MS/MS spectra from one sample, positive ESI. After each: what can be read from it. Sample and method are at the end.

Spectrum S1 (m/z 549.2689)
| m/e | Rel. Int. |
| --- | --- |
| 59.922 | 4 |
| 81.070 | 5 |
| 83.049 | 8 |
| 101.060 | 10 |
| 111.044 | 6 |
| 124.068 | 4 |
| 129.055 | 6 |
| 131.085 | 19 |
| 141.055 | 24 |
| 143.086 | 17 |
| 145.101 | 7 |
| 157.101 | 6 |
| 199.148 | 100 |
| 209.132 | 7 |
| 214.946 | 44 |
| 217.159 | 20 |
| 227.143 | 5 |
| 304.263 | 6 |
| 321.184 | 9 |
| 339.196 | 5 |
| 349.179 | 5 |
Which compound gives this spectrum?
C29H41O10+; most likely C29H40O10 as [M+H]+. No structure assigned. Observed at 169 s.
Annotated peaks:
  339.196: C22H27O3+
  321.184: C22H25O2+
  227.143: C16H19O+
  217.159: C15H21O+
  209.132: C16H17+
  199.148: C15H19+
  157.101: C12H13+
  145.101: C11H13+
  143.086: C11H11+
  141.055: C7H9O3+
  131.085: C10H11+
  129.055: C6H9O3+
  111.044: C6H7O2+
  101.060: C5H9O2+
  83.049: C5H7O+
  81.070: C6H9+

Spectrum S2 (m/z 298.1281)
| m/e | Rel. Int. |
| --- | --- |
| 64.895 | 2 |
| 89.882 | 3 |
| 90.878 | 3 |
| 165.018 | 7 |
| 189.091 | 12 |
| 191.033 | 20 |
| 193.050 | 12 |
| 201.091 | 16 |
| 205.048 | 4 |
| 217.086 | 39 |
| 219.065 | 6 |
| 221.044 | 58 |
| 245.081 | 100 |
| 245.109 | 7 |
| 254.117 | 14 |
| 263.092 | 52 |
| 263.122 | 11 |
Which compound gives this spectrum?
C14H20NO6+; most likely C14H16O6 as [M+NH4]+. No structure assigned. Class: Isocoumarins and derivatives. Observed at 168 s.
Structure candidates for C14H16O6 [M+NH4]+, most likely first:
  0.49 CC(O)CC(O)Cc1cc2cc(O)cc(O)c2c(=O)o1
  0.51 not listed
Annotated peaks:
  263.092: C14H15O5+ (H2O + NH3 lost)
  245.081: C14H13O4+ (2 H2O + NH3 lost)
  221.044: C11H9O5+ (C3H11NO lost)
  219.065: C12H11O4+ (C2H9NO2 lost)
  217.086: C13H13O3+ (CH7NO3 lost)
  201.091: C13H13O2+ (CH7NO4 lost)
  193.050: C10H9O4+ (C4H11NO2 lost)
  189.091: C12H13O2+ (C2H7NO4 lost)
  165.018: C8H5O4+ (C6H15NO2 lost)

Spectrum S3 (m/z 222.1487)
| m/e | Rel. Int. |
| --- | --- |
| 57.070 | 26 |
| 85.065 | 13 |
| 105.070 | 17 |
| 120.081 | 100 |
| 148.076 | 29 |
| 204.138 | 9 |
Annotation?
Ion formula C13H20NO2+; adduct and structure open. Observed at 166 s.
Annotated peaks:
  204.138: C13H18NO+ (H2O lost)
  148.076: C9H10NO+ (C4H10O lost)
  120.081: C8H10N+ (C5H10O2 lost)
  105.070: C8H9+ (C5H11NO2 lost)
  85.065: C5H9O+ (C8H11NO lost)
  57.070: C4H9+ (C9H11NO2 lost)

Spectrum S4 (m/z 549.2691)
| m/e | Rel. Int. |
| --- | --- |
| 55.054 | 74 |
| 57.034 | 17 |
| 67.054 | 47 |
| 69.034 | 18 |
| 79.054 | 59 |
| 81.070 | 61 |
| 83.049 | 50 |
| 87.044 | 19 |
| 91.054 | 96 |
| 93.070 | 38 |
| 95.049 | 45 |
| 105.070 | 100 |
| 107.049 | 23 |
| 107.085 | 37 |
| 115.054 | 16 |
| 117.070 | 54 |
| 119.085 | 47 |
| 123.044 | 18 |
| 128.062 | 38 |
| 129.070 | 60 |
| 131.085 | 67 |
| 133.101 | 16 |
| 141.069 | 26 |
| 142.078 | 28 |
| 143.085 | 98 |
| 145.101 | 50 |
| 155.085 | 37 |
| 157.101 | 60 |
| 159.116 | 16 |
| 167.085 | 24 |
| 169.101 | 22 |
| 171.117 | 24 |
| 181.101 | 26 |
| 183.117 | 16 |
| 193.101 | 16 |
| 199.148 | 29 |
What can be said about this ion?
Ion formula C29H41O10+; adduct and structure open. Observed at 167 s.
Annotated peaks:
  199.148: C15H19+
  193.101: C15H13+
  183.117: C14H15+
  181.101: C14H13+
  171.117: C13H15+
  169.101: C13H13+
  167.085: C13H11+
  159.116: C12H15+
  157.101: C12H13+
  155.085: C12H11+
  145.101: C11H13+
  143.085: C11H11+
  142.078: C11H10+•
  141.069: C11H9+
  133.101: C10H13+
  131.085: C10H11+
  129.070: C10H9+
  128.062: C10H8+•
  123.044: C7H7O2+
  119.085: C9H11+
  117.070: C9H9+
  115.054: C9H7+
  107.085: C8H11+
  107.049: C7H7O+
  105.070: C8H9+
  95.049: C6H7O+
  93.070: C7H9+
  91.054: C7H7+
  87.044: C4H7O2+
  83.049: C5H7O+
  81.070: C6H9+
  79.054: C6H7+
  69.034: C4H5O+
  67.054: C5H7+
  57.034: C3H5O+
  55.054: C4H7+

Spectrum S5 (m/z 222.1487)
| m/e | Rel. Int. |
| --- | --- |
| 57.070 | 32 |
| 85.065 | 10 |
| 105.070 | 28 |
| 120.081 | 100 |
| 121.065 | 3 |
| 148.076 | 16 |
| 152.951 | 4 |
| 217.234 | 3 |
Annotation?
Ion formula C13H20NO2+; adduct and structure open. Observed at 168 s.
Annotated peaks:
  148.076: C9H10NO+ (C4H10O lost)
  120.081: C8H10N+ (C5H10O2 lost)
  105.070: C8H9+ (C5H11NO2 lost)
  85.065: C5H9O+ (C8H11NO lost)
  57.070: C4H9+ (C9H11NO2 lost)

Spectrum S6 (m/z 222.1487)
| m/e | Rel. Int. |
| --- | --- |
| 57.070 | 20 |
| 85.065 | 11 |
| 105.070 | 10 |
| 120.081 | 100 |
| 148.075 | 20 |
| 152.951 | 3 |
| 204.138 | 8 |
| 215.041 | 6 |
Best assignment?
Ion formula C13H20NO2+; adduct and structure open. Observed at 170 s.
Annotated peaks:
  204.138: C13H18NO+ (H2O lost)
  148.075: C9H10NO+ (C4H10O lost)
  120.081: C8H10N+ (C5H10O2 lost)
  105.070: C8H9+ (C5H11NO2 lost)
  85.065: C5H9O+ (C8H11NO lost)
  57.070: C4H9+ (C9H11NO2 lost)

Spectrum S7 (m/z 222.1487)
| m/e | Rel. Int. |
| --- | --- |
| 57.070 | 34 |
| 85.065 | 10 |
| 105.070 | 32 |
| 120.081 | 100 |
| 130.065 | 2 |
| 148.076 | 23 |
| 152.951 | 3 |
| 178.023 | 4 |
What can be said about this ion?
Ion formula C13H20NO2+; adduct and structure open. Observed at 166 s.
Annotated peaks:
  148.076: C9H10NO+ (C4H10O lost)
  120.081: C8H10N+ (C5H10O2 lost)
  105.070: C8H9+ (C5H11NO2 lost)
  85.065: C5H9O+ (C8H11NO lost)
  57.070: C4H9+ (C9H11NO2 lost)

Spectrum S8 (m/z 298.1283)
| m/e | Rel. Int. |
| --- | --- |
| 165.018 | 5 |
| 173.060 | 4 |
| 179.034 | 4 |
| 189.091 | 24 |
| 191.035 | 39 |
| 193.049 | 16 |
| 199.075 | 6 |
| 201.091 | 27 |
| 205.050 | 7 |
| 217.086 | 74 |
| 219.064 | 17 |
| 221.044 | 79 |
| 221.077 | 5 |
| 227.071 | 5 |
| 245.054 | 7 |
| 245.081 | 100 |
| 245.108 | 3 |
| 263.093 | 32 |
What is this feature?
C14H20NO6+; most likely C14H16O6 as [M+NH4]+. No structure assigned. Class: Isocoumarins and derivatives. Observed at 166 s.
Structure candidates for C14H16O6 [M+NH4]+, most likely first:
  0.49 CC(O)CC(O)Cc1cc2cc(O)cc(O)c2c(=O)o1
  0.51 not listed
Annotated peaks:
  245.081: C14H13O4+ (2 H2O + NH3 lost)
  227.071: C14H11O3+ (H9NO3 lost)
  221.044: C11H9O5+ (C3H11NO lost)
  219.064: C12H11O4+ (C2H9NO2 lost)
  217.086: C13H13O3+ (CH7NO3 lost)
  205.050: C11H9O4+ (C3H11NO2 lost)
  201.091: C13H13O2+ (CH7NO4 lost)
  199.075: C13H11O2+ (CH9NO4 lost)
  193.049: C10H9O4+ (C4H11NO2 lost)
  189.091: C12H13O2+ (C2H7NO4 lost)
  179.034: C9H7O4+ (C5H13NO2 lost)
  165.018: C8H5O4+ (C6H15NO2 lost)

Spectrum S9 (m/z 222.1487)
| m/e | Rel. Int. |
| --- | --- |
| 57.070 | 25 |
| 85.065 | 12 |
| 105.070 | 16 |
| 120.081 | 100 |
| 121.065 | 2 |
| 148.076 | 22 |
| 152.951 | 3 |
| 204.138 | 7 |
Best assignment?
Ion formula C13H20NO2+; adduct and structure open. Observed at 168 s.
Annotated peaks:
  204.138: C13H18NO+ (H2O lost)
  148.076: C9H10NO+ (C4H10O lost)
  120.081: C8H10N+ (C5H10O2 lost)
  105.070: C8H9+ (C5H11NO2 lost)
  85.065: C5H9O+ (C8H11NO lost)
  57.070: C4H9+ (C9H11NO2 lost)

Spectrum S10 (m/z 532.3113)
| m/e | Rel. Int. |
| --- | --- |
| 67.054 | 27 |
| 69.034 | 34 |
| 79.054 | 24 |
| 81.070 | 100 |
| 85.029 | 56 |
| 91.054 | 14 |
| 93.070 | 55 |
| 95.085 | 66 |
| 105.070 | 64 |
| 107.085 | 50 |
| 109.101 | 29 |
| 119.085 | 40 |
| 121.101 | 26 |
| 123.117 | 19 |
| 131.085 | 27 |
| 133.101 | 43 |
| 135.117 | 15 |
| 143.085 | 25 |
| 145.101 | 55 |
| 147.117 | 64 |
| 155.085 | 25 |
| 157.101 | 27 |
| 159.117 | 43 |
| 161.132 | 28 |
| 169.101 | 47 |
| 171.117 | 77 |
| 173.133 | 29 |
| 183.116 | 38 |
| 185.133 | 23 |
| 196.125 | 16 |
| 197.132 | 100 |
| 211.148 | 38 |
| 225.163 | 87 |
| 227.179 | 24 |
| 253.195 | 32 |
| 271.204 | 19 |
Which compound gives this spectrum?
C26H46NO10+; most likely C26H42O10 as [M+NH4]+. No structure assigned. Class: Fatty Acyls. Observed at 170 s.
Structure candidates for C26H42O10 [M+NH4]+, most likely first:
  0.09 CC1(CCOC2OC(CO)C(O)C(O)C2O)CCC23OC2(C1)C(O)CC1C(C)(C(=O)O)CCCC13C
  0.03 CC1(CCOC2OC(CO)C(O)C(O)C2O)CCC2(O)C(CC(=O)C3C(C)(C(=O)O)CCCC32C)C1
  0.88 not listed
Annotated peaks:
  253.195: C19H25+
  227.179: C17H23+
  225.163: C17H21+
  211.148: C16H19+
  197.132: C15H17+
  196.125: C15H16+•
  185.133: C14H17+
  183.116: C14H15+
  173.133: C13H17+
  171.117: C13H15+
  169.101: C13H13+
  161.132: C12H17+
  159.117: C12H15+
  157.101: C12H13+
  155.085: C12H11+
  147.117: C11H15+
  145.101: C11H13+
  143.085: C11H11+
  135.117: C10H15+
  133.101: C10H13+
  131.085: C10H11+
  123.117: C9H15+
  121.101: C9H13+
  119.085: C9H11+
  109.101: C8H13+
  107.085: C8H11+
  105.070: C8H9+
  95.085: C7H11+
  93.070: C7H9+
  91.054: C7H7+
  85.029: C4H5O2+
  81.070: C6H9+
  79.054: C6H7+
  69.034: C4H5O+
  67.054: C5H7+

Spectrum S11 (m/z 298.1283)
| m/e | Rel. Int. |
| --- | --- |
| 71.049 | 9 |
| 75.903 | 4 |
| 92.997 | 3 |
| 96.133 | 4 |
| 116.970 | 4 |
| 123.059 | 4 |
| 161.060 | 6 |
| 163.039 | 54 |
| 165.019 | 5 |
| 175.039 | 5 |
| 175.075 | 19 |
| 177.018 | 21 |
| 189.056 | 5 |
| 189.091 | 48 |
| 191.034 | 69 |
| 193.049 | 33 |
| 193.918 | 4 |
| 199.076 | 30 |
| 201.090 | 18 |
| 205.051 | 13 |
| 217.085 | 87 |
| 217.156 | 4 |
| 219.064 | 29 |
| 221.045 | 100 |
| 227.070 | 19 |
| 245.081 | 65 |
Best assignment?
C14H20NO6+; most likely C14H16O6 as [M+NH4]+. No structure assigned. Class: Isocoumarins and derivatives. Observed at 167 s.
Structure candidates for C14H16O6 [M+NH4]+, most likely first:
  0.49 CC(O)CC(O)Cc1cc2cc(O)cc(O)c2c(=O)o1
  0.51 not listed
Annotated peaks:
  245.081: C14H13O4+ (2 H2O + NH3 lost)
  227.070: C14H11O3+ (H9NO3 lost)
  221.045: C11H9O5+ (C3H11NO lost)
  217.085: C13H13O3+ (CH7NO3 lost)
  201.090: C13H13O2+ (CH7NO4 lost)
  199.076: C13H11O2+ (CH9NO4 lost)
  193.049: C10H9O4+ (C4H11NO2 lost)
  189.091: C12H13O2+ (C2H7NO4 lost)
  175.075: C11H11O2+ (C3H9NO4 lost)
  165.019: C8H5O4+ (C6H15NO2 lost)
  163.039: C9H7O3+ (C5H13NO3 lost)
  161.060: C10H9O2+ (C4H11NO4 lost)
  71.049: C4H7O+

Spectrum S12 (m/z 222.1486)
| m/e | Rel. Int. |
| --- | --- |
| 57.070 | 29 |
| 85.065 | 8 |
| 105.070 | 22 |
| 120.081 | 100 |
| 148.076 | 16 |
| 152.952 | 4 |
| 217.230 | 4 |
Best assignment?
Ion formula C13H20NO2+; adduct and structure open. Observed at 170 s.
Annotated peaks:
  148.076: C9H10NO+ (C4H10O lost)
  120.081: C8H10N+ (C5H10O2 lost)
  105.070: C8H9+ (C5H11NO2 lost)
  85.065: C5H9O+ (C8H11NO lost)
  57.070: C4H9+ (C9H11NO2 lost)

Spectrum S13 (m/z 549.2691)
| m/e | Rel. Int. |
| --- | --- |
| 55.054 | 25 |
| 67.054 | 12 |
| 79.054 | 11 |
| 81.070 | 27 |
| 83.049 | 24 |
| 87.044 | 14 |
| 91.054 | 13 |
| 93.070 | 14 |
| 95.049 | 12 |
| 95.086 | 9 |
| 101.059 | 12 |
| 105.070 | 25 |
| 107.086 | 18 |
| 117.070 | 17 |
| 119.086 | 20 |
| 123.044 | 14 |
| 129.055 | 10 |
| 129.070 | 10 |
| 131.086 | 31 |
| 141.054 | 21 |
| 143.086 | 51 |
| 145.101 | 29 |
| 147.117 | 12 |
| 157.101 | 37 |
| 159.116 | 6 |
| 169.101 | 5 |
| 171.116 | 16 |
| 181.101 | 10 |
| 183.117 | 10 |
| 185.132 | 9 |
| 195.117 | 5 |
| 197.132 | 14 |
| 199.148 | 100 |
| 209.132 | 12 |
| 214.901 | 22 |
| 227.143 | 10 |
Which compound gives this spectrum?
C29H41O10+; most likely C29H40O10 as [M+H]+. No structure assigned. Observed at 167 s.
Annotated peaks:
  227.143: C16H19O+
  209.132: C16H17+
  199.148: C15H19+
  197.132: C15H17+
  195.117: C15H15+
  185.132: C14H17+
  183.117: C14H15+
  181.101: C14H13+
  171.116: C13H15+
  169.101: C13H13+
  159.116: C12H15+
  157.101: C12H13+
  147.117: C11H15+
  145.101: C11H13+
  143.086: C11H11+
  141.054: C7H9O3+
  131.086: C10H11+
  129.070: C10H9+
  129.055: C6H9O3+
  123.044: C7H7O2+
  119.086: C9H11+
  117.070: C9H9+
  107.086: C8H11+
  105.070: C8H9+
  101.059: C5H9O2+
  95.086: C7H11+
  95.049: C6H7O+
  93.070: C7H9+
  91.054: C7H7+
  87.044: C4H7O2+
  83.049: C5H7O+
  81.070: C6H9+
  79.054: C6H7+
  67.054: C5H7+
  55.054: C4H7+

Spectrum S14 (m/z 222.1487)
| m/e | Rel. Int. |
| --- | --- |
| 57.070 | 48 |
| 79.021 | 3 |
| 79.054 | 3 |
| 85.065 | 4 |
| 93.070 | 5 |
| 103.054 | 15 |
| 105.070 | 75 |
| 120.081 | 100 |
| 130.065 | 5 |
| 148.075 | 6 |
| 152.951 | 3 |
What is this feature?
Ion formula C13H20NO2+; adduct and structure open. Observed at 167 s.
Annotated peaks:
  148.075: C9H10NO+ (C4H10O lost)
  120.081: C8H10N+ (C5H10O2 lost)
  105.070: C8H9+ (C5H11NO2 lost)
  103.054: C8H7+ (C5H13NO2 lost)
  93.070: C7H9+ (C6H11NO2 lost)
  57.070: C4H9+ (C9H11NO2 lost)

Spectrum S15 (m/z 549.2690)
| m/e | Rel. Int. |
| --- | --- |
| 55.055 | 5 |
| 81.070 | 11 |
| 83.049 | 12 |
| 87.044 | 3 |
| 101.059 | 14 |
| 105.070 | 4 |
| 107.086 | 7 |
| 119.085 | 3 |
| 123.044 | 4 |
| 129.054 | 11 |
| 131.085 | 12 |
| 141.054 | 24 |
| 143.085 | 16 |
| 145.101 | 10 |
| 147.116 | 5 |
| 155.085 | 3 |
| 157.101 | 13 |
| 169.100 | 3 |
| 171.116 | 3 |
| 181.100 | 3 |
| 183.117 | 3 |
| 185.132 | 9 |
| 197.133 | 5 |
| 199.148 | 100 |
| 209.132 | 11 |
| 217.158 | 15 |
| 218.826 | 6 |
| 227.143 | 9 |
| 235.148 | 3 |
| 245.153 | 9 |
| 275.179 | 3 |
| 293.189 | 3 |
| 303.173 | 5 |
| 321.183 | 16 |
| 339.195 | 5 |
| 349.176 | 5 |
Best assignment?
C29H41O10+; most likely C29H40O10 as [M+H]+. No structure assigned. Observed at 168 s.
Annotated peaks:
  339.195: C22H27O3+
  245.153: C16H21O2+
  227.143: C16H19O+
  217.158: C15H21O+
  209.132: C16H17+
  199.148: C15H19+
  197.133: C15H17+
  185.132: C14H17+
  157.101: C12H13+
  147.116: C11H15+
  145.101: C11H13+
  143.085: C11H11+
  141.054: C7H9O3+
  131.085: C10H11+
  129.054: C6H9O3+
  107.086: C8H11+
  101.059: C5H9O2+
  83.049: C5H7O+
  81.070: C6H9+
  55.055: C4H7+

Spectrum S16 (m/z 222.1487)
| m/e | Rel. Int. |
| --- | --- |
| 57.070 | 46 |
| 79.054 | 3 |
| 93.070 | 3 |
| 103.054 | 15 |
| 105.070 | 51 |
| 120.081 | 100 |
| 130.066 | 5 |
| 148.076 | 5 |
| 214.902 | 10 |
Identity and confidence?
Ion formula C13H20NO2+; adduct and structure open. Observed at 169 s.
Annotated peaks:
  148.076: C9H10NO+ (C4H10O lost)
  120.081: C8H10N+ (C5H10O2 lost)
  105.070: C8H9+ (C5H11NO2 lost)
  103.054: C8H7+ (C5H13NO2 lost)
  57.070: C4H9+ (C9H11NO2 lost)

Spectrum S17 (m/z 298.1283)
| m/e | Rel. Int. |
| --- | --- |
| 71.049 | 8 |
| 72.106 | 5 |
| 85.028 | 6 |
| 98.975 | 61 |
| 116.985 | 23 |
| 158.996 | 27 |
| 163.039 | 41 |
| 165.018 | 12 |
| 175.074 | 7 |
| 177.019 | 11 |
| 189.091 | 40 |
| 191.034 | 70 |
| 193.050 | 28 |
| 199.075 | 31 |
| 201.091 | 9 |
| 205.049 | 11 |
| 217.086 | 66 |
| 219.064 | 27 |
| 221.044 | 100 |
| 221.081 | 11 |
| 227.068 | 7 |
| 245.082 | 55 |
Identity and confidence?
C14H20NO6+; most likely C14H16O6 as [M+NH4]+. No structure assigned. Class: Isocoumarins and derivatives. Observed at 168 s.
Structure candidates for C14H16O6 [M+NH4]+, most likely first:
  0.49 CC(O)CC(O)Cc1cc2cc(O)cc(O)c2c(=O)o1
  0.51 not listed
Annotated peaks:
  245.082: C14H13O4+ (2 H2O + NH3 lost)
  221.081: C12H13O4+ (C2H7NO2 lost)
  221.044: C11H9O5+ (C3H11NO lost)
  219.064: C12H11O4+ (C2H9NO2 lost)
  217.086: C13H13O3+ (CH7NO3 lost)
  205.049: C11H9O4+ (C3H11NO2 lost)
  201.091: C13H13O2+ (CH7NO4 lost)
  199.075: C13H11O2+ (CH9NO4 lost)
  193.050: C10H9O4+ (C4H11NO2 lost)
  189.091: C12H13O2+ (C2H7NO4 lost)
  165.018: C8H5O4+ (C6H15NO2 lost)
  163.039: C9H7O3+ (C5H13NO3 lost)
  85.028: C4H5O2+
  71.049: C4H7O+

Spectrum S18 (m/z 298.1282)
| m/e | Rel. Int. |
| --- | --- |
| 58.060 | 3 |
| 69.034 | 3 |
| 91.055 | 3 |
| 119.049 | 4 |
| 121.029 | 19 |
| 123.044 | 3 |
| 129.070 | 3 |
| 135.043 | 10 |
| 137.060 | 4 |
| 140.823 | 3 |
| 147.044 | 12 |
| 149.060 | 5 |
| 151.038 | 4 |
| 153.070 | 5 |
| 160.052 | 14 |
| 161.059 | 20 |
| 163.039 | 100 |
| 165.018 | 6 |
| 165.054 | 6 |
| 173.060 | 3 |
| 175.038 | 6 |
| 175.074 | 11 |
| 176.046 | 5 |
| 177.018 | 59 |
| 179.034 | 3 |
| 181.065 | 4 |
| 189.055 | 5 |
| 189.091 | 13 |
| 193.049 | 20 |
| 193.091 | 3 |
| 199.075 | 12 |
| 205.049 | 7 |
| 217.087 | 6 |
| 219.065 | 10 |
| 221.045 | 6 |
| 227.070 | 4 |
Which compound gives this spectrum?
C14H20NO6+; most likely C14H16O6 as [M+NH4]+. No structure assigned. Class: Isocoumarins and derivatives. Observed at 166 s.
Structure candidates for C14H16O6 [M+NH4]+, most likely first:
  0.43 CC(O)CC(O)Cc1cc2cc(O)cc(O)c2c(=O)o1
  0.57 not listed
Annotated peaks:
  221.045: C11H9O5+ (C3H11NO lost)
  219.065: C12H11O4+ (C2H9NO2 lost)
  205.049: C11H9O4+ (C3H11NO2 lost)
  199.075: C13H11O2+ (CH9NO4 lost)
  193.049: C10H9O4+ (C4H11NO2 lost)
  189.091: C12H13O2+ (C2H7NO4 lost)
  189.055: C11H9O3+ (C3H11NO3 lost)
  181.065: C13H9O+ (CH11NO5 lost)
  175.074: C11H11O2+ (C3H9NO4 lost)
  165.054: C9H9O3+ (C5H11NO3 lost)
  165.018: C8H5O4+ (C6H15NO2 lost)
  163.039: C9H7O3+ (C5H13NO3 lost)
  161.059: C10H9O2+ (C4H11NO4 lost)
  160.052: C10H8O2+•
  153.070: C12H9+ (C2H11NO6 lost)
  151.038: C8H7O3+ (C6H13NO3 lost)
  149.060: C9H9O2+ (C5H11NO4 lost)
  147.044: C9H7O2+ (C5H13NO4 lost)
  137.060: C8H9O2+ (C6H11NO4 lost)
  135.043: C8H7O2+ (C6H13NO4 lost)
  121.029: C7H5O2+ (C7H15NO4 lost)
  119.049: C8H7O+ (C6H13NO5 lost)

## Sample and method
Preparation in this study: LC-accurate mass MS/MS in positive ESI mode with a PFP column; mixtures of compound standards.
Run type: standard
Material: mixture of reference compounds (metabolites and exposome chemicals)
Method: positive ESI, PFP column
Study: 2022 CASMI Contest - Raw Data
